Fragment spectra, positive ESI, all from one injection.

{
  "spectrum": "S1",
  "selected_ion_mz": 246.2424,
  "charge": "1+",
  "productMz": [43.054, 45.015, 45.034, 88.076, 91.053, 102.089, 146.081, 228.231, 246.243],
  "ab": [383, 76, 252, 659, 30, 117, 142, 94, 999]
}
Ion formula C14H32NO2+; adduct and structure open. Observed at 30.6 min.
Structure candidates, most likely first: Myristic acid, CCCCCCCCCCCCCC(=O)O as [M+NH4]+ (0.30); 2-[decyl(2-hydroxyethyl)amino]ethanol, CCCCCCCCCCN(CCO)CCO as [M+H]+ (0.23); something else (0.47)
Fragment ions: 43.054 C3H7+; 45.034 C2H5O+; 88.076 C4H10NO+; 246.243 precursor

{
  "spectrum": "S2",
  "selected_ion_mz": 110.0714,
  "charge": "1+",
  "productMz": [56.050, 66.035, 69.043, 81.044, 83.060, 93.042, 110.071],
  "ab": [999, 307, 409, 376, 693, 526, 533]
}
Ion formula C5H8N3+; adduct and structure open. Observed at 33.0 min.
Fragment ions: 56.050 C3H6N+; 81.044 C4H5N2+; 83.060 C4H7N2+; 110.071 precursor

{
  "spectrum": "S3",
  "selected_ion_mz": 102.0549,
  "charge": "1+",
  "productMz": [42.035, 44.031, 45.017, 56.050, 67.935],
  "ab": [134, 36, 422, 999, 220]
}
C4H8NO2+; most likely C4H7NO2 as [M+H]+. No structure assigned. Observed at 30.1 min.
Fragment ions: 56.050 C3H6N+

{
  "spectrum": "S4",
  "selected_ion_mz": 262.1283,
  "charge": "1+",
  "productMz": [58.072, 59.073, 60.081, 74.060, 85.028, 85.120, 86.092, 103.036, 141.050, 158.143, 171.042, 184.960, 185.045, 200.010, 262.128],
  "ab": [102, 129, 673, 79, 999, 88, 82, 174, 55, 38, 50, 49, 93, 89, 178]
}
CAR 4:1;O2, C11H19NO6, [M+H]+; acylcarnitine by its class-specific fragments. Observed at 34.4 min.
Fragment ions: 60.081 C3H10N+; 74.060 C3H8NO+; 85.028 C4H5O2+; 185.045 C8H9O5+; 262.128 precursor

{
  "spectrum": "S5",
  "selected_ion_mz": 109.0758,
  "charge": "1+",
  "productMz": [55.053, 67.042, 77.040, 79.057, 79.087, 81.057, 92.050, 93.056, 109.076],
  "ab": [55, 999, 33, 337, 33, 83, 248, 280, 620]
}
C6H9N2+; most likely C6H8N2 as [M+H]+. No structure assigned. Observed at 33.5 min.
Structure candidates for C6H8N2 [M+H]+, most likely first: pyridin-4-ylmethanamine, NCc1ccncc1 (0.27); Phenylhydrazine, NNc1ccccc1 (0.06); 1-methylpyridin-4(1H)-imine, Cn1ccc(=N)cc1 (0.03); something else (0.64)
Fragment ions: 92.050 C6H6N+; 93.056 C6H7N+•; 109.076 precursor

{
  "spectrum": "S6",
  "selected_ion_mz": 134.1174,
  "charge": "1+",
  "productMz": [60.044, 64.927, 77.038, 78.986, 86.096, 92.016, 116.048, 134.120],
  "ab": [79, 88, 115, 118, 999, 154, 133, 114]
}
C6H16NO2+; most likely C6H15NO2 as [M+H]+. No structure assigned. Observed at 33.5 min.
Fragment ions: 60.044 C2H6NO+; 86.096 C5H12N+

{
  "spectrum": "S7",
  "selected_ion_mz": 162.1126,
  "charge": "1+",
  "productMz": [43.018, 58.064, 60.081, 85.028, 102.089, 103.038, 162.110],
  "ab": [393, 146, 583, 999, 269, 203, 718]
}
Level 2: Carnitine | C7H16NO3 | [M]+ | C[N+](C)(C)CC(O)CC(=O)O. (Organic nitrogen compounds > Organonitrogen compounds). Observed at 33.0 min.
Fragment ions: 43.018 C2H3O+; 58.064 C3H8N+ dimethyliminium; 60.081 C3H10N+ protonated trimethylamine; 85.028 C4H5O2+ acylcarnitine marker; 103.038 C4H7O3+; 162.110 precursor

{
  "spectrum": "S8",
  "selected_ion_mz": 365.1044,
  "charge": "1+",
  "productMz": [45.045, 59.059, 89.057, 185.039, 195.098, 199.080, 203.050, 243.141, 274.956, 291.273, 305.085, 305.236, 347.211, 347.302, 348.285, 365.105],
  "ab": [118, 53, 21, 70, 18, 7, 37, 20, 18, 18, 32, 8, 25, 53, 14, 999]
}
Not annotated. Observed at 34.1 min.

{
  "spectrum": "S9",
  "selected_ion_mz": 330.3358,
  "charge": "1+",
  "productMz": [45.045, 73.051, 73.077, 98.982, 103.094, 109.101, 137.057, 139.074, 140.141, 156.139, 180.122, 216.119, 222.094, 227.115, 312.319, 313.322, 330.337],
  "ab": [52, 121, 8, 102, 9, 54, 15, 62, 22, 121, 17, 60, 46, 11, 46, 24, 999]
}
Not annotated. Observed at 30.8 min.

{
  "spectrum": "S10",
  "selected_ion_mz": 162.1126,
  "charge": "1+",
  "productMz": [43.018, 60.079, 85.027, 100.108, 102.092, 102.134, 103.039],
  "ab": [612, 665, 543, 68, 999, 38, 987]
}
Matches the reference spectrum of Carnitine. Formula C7H16NO3, ion [M]+, structure C[N+](C)(C)CC(O)CC(=O)O. Compound class: Organic nitrogen compounds / Organonitrogen compounds. Observed at 34.8 min.
Fragment ions: 43.018 C2H3O+; 102.092 C5H12NO+; 103.039 C4H7O3+

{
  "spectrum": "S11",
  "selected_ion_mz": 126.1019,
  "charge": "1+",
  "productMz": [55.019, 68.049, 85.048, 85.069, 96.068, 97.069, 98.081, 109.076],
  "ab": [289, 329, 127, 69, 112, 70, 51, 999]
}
C6H12N3+; most likely C6H11N3 as [M+H]+. No structure assigned. Class: Organonitrogen compounds. Observed at 31.6 min.
Fragment ions: 68.049 C4H6N+; 109.076 C6H9N2+

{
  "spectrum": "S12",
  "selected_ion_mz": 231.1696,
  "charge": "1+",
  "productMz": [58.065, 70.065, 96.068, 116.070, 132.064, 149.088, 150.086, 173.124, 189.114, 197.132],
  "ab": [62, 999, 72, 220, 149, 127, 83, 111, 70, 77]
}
Ion formula C11H23N2O3+; adduct and structure open. Observed at 34.6 min.
Fragment ions: 58.065 C3H8N+; 70.065 C4H8N+; 116.070 C5H10NO2+; 132.064 C5H10NO3+

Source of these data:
Organism or sample type: Homo sapiens
Mass spectrometer: 6545 Q-TOF LC/MS
Dose: 10 uL injection
Dataset: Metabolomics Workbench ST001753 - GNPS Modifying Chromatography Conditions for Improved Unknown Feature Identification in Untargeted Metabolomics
Tags: GNPS
